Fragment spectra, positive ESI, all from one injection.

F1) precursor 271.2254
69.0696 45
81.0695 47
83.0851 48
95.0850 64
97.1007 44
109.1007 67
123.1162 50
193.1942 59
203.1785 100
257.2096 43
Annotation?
Ion C16H31O3+, likely [M+H]+ of C16H30O3; structure open. Eluted at 619 s.

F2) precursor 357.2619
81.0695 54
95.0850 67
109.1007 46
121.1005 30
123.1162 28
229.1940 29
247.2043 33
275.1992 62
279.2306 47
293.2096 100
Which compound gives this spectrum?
Ion C20H37O5+, likely [M+H]+ of C20H36O5; structure open. Eluted at 617 s.

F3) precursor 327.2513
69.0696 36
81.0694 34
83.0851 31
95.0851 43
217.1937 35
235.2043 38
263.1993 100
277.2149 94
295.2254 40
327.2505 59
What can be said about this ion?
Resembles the [M+H-H2O]+ spectrum of FA 18:1;O methyl ester (m/z 295.2632); the precursor differs by +O2. That gives C19H35O4+. The scaffold is a hypothesis. Eluted at 620 s.

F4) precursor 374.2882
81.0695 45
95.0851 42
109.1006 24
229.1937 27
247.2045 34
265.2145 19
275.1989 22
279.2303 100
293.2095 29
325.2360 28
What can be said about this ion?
Ion C20H40NO5+, likely [M+NH4]+ of C20H36O5; structure open. Eluted at 621 s.

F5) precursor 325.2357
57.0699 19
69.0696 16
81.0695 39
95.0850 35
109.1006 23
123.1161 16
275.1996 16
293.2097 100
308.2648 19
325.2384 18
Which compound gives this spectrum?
The ion is C19H33O4+. Eluted at 621 s.

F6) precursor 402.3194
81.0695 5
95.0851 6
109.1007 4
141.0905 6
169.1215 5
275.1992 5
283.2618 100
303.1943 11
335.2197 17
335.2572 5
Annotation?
Ion C22H44NO5+, likely [M+NH4]+ of C22H40O5; structure open. Eluted at 617 s.

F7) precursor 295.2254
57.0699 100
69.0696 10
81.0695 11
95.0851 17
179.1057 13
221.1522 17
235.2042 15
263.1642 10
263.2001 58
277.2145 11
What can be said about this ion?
The ion is C18H31O3+. Eluted at 617 s.

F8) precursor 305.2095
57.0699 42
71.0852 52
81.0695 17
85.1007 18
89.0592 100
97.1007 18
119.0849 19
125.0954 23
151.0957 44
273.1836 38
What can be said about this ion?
The ion is C19H29O3+. Eluted at 618 s.

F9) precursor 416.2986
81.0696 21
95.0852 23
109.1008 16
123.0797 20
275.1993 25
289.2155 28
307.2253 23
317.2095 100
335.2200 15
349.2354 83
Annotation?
Ion C22H42NO6+, likely [M+NH4]+ of C22H38O6; structure open. Eluted at 619 s.

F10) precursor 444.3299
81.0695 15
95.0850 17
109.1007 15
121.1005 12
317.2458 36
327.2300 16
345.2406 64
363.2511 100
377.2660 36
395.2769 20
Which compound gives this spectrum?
Ion C24H46NO6+, likely [M+NH4]+ of C24H42O6; structure open. Eluted at 621 s.

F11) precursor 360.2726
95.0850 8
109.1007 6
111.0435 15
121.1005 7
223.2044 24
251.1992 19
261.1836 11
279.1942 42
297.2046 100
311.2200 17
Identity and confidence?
Ion C19H38NO5+, likely [M+NH4]+ of C19H34O5; structure open. Eluted at 620 s.

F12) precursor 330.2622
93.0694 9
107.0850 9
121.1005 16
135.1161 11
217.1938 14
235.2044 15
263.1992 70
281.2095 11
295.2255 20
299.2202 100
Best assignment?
Ion C18H36NO4+, likely [M+NH4]+ of C18H32O4; structure open. Eluted at 621 s.

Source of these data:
Listed for the study as a whole: environmental samples, Synechococcus
Acquired on: Q Exactive Plus
Study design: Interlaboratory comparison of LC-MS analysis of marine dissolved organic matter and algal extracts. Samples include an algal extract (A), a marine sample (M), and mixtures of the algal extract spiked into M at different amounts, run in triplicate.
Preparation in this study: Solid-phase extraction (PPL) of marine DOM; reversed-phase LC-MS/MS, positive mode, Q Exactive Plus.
Sample: method: positive mode MS2, Q Exactive Plus; material: marine dissolved organic matter mixed with algal extract
Title: DOM Inter-Laboratory-LCMS-2021-Lab030
